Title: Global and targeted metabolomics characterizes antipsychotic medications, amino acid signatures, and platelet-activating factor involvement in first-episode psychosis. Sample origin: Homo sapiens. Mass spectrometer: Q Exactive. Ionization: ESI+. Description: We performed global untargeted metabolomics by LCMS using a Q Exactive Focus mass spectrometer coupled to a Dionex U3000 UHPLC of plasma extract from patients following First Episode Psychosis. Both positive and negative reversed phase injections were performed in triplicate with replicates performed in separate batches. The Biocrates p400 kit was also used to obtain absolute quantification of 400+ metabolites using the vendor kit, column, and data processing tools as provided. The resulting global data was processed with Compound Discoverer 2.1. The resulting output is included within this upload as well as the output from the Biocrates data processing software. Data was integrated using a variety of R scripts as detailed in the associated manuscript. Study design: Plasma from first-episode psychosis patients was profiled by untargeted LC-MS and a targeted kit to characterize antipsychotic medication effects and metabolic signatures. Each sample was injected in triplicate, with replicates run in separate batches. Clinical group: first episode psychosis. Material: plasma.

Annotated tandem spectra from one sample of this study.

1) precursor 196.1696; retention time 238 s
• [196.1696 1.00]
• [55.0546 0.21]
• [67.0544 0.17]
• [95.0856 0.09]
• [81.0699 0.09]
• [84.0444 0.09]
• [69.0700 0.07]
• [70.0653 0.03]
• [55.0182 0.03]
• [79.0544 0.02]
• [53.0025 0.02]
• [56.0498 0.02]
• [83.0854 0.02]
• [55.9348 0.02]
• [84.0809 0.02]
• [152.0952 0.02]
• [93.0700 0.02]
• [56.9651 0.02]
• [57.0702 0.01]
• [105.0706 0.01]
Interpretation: Ion C12H22NO+, likely [M+H]+ of C12H21NO; structure open. (p = 0.75).
Candidates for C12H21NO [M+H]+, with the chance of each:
5-[(E)-oct-1-enyl]pyrrolidin-2-one, CCCCCCC=CC1CCC(=O)N1 0.16
none of these 0.84
Assigned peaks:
196.1696 C12H22NO+ (precursor)
105.0706 C8H9+
95.0856 C7H11+
93.0700 C7H9+
84.0809 C5H10N+
84.0444 C4H6NO+
83.0854 C6H11+
81.0699 C6H9+
79.0544 C6H7+
70.0653 C4H8N+
69.0700 C5H9+
67.0544 C5H7+
57.0702 C4H9+
56.0498 C3H6N+
55.0546 C4H7+
55.0182 C3H3O+
53.0025 C3HO+

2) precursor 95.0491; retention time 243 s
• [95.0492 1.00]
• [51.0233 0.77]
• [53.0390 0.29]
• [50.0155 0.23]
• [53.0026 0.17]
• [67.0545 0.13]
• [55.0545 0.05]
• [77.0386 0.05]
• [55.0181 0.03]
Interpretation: Ion formula C6H7O+; adduct and structure open. Likely class: Phenols. (p = 1.00).
Assigned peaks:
95.0492 C6H7O+ (precursor)
77.0386 C6H5+
67.0545 C5H7+
55.0181 C3H3O+
53.0390 C4H5+
53.0026 C3HO+
51.0233 C4H3+
50.0155 C4H2+•

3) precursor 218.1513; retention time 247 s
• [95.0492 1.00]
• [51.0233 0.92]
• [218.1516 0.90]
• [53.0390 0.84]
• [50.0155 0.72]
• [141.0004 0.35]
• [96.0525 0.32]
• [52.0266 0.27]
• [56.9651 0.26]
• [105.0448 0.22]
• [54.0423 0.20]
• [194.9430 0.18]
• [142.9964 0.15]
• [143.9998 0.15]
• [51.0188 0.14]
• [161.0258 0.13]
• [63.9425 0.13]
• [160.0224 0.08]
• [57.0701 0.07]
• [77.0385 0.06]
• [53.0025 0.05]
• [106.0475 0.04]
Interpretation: Ion formula C12H21NNaO+; adduct and structure open. This ion alone may not settle the call. (p = 0.97).
Assigned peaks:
218.1516 C12H21NNaO+ (precursor)
95.0492 C6H7O+
77.0385 C6H5+
57.0701 C4H9+
53.0390 C4H5+
53.0025 C3HO+
51.0233 C4H3+
50.0155 C4H2+•

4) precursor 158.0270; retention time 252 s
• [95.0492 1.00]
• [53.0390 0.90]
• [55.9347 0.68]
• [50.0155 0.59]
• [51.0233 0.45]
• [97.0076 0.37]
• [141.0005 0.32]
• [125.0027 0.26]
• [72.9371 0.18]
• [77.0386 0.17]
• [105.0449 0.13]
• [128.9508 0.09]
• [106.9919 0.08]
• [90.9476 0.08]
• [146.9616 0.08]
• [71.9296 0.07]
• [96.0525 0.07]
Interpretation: Ion formula C6H8NO2S+; adduct and structure open. Likely class: Benzene and substituted derivatives. (p = 1.00).
Assigned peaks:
141.0005 C6H5O2S+
95.0492 C6H7O+
77.0386 C6H5+
53.0390 C4H5+
51.0233 C4H3+
50.0155 C4H2+•

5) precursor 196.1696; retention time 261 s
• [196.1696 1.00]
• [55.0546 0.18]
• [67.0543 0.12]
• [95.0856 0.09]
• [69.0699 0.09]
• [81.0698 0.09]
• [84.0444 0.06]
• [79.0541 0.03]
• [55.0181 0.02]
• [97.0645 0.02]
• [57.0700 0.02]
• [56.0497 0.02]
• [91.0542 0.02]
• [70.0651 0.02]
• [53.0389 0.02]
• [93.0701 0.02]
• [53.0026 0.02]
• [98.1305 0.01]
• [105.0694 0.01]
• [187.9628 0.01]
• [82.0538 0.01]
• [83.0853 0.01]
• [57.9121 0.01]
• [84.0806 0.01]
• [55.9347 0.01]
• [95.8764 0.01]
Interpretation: Ion C12H22NO+, likely [M+H]+ of C12H21NO; structure open. (p = 0.74).
Candidates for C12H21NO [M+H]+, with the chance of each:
5-[(E)-oct-1-enyl]pyrrolidin-2-one, CCCCCCC=CC1CCC(=O)N1 0.16
none of these 0.84
Assigned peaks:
196.1696 C12H22NO+ (precursor)
105.0694 C8H9+
97.0645 C6H9O+
95.0856 C7H11+
93.0701 C7H9+
91.0542 C7H7+
84.0806 C5H10N+
84.0444 C4H6NO+
83.0853 C6H11+
81.0698 C6H9+
79.0541 C6H7+
70.0651 C4H8N+
69.0699 C5H9+
67.0543 C5H7+
57.0700 C4H9+
56.0497 C3H6N+
55.0546 C4H7+
55.0181 C3H3O+
53.0389 C4H5+
53.0026 C3HO+

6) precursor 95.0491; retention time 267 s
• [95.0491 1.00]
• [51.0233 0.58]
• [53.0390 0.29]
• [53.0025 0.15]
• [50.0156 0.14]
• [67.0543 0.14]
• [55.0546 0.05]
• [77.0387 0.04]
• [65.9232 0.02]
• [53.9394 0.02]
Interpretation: Ion formula C6H7O+; adduct and structure open. Likely class: Phenols. (p = 1.00).
Assigned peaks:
95.0491 C6H7O+ (precursor)
77.0387 C6H5+
67.0543 C5H7+
53.0390 C4H5+
53.0025 C3HO+
51.0233 C4H3+
50.0156 C4H2+•

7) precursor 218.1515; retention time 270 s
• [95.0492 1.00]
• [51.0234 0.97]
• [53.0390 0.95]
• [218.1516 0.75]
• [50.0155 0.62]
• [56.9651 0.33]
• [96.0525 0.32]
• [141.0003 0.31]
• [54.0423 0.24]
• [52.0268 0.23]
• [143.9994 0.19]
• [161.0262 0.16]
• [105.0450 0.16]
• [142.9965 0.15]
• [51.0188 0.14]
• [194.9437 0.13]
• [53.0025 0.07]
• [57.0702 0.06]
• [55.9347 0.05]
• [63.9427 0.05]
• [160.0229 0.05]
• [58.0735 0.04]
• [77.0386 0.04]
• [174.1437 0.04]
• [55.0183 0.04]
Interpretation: Ion formula C12H21NNaO+; adduct and structure open. This ion alone may not settle the call. (p = 0.97).
Assigned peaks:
218.1516 C12H21NNaO+ (precursor)
95.0492 C6H7O+
77.0386 C6H5+
57.0702 C4H9+
55.0183 C3H3O+
53.0390 C4H5+
53.0025 C3HO+
51.0234 C4H3+
50.0155 C4H2+•

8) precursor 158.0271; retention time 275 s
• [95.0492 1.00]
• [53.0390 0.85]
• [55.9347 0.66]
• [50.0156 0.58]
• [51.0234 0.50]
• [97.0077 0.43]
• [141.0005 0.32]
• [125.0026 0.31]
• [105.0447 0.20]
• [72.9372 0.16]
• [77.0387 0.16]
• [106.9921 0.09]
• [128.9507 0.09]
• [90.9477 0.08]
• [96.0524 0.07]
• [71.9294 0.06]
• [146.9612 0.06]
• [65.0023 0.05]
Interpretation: Ion formula C6H8NO2S+; adduct and structure open. (p = 1.00).
Assigned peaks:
141.0005 C6H5O2S+
95.0492 C6H7O+
77.0387 C6H5+
65.0023 C4HO+
53.0390 C4H5+
51.0234 C4H3+
50.0156 C4H2+•

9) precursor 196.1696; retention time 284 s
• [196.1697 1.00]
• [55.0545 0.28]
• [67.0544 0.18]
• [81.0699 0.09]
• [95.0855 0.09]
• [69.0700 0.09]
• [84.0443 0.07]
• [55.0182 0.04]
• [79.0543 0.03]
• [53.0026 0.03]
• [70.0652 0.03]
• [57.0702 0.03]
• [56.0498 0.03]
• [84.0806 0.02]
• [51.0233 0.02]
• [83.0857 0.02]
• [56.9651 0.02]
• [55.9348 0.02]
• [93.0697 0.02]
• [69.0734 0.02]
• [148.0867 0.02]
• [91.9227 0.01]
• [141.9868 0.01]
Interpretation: Ion C12H22NO+, likely [M+H]+ of C12H21NO; structure open. (p = 0.74).
Candidates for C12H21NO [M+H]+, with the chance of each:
5-[(E)-oct-1-enyl]pyrrolidin-2-one, CCCCCCC=CC1CCC(=O)N1 0.16
none of these 0.84
Assigned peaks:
196.1697 C12H22NO+ (precursor)
95.0855 C7H11+
93.0697 C7H9+
84.0806 C5H10N+
84.0443 C4H6NO+
83.0857 C6H11+
81.0699 C6H9+
79.0543 C6H7+
70.0652 C4H8N+
69.0700 C5H9+
67.0544 C5H7+
57.0702 C4H9+
56.0498 C3H6N+
55.0545 C4H7+
55.0182 C3H3O+
53.0026 C3HO+
51.0233 C4H3+

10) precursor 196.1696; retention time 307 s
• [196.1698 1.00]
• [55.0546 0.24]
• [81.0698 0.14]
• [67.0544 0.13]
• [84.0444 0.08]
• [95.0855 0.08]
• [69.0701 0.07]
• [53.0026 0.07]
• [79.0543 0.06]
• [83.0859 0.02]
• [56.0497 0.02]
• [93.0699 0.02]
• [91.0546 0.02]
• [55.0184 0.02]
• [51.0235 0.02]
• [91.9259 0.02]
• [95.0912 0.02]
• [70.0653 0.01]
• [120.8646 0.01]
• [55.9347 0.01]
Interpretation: Ion C12H22NO+, likely [M+H]+ of C12H21NO; structure open. (p = 0.74).
Candidates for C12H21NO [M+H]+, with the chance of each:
5-[(E)-oct-1-enyl]pyrrolidin-2-one, CCCCCCC=CC1CCC(=O)N1 0.16
none of these 0.84
Assigned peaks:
196.1698 C12H22NO+ (precursor)
95.0855 C7H11+
93.0699 C7H9+
91.0546 C7H7+
84.0444 C4H6NO+
83.0859 C6H11+
81.0698 C6H9+
79.0543 C6H7+
70.0653 C4H8N+
69.0701 C5H9+
67.0544 C5H7+
56.0497 C3H6N+
55.0546 C4H7+
55.0184 C3H3O+
53.0026 C3HO+
51.0235 C4H3+

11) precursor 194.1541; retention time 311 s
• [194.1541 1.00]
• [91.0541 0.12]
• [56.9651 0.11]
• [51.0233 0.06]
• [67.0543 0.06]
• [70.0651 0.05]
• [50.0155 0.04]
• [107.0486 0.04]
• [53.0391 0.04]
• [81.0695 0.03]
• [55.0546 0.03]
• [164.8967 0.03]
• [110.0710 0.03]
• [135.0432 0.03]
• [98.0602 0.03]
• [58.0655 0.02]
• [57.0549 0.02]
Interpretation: Ion formula C12H20NO+; adduct and structure open. (p = 0.97).
Assigned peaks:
194.1541 C12H20NO+ (precursor)
107.0486 C7H7O+
98.0602 C5H8NO+
91.0541 C7H7+
81.0695 C6H9+
70.0651 C4H8N+
67.0543 C5H7+
58.0655 C3H8N+
55.0546 C4H7+
53.0391 C4H5+
51.0233 C4H3+
50.0155 C4H2+•

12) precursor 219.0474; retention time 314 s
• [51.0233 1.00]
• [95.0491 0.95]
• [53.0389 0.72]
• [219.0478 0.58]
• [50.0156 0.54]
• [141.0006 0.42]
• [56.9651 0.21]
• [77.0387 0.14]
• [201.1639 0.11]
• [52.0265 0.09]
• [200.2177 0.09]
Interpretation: C12H10O2S, seen as [M+H]+; assigned to Diphenylsulfone, O=S(=O)(c1ccccc1)c1ccccc1. Likely class: Benzene and substituted derivatives. (p = 0.92).
Candidates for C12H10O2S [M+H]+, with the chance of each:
Diphenylsulfone, O=S(=O)(c1ccccc1)c1ccccc1 0.92
none of these 0.08
Assigned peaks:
219.0478 C12H11O2S+ (precursor)
141.0006 C6H5O2S+ from *S(=O)(=O)c1ccccc1
95.0491 C6H7O+
77.0387 C6H5+ phenyl
53.0389 C4H5+
51.0233 C4H3+
50.0156 C4H2+•
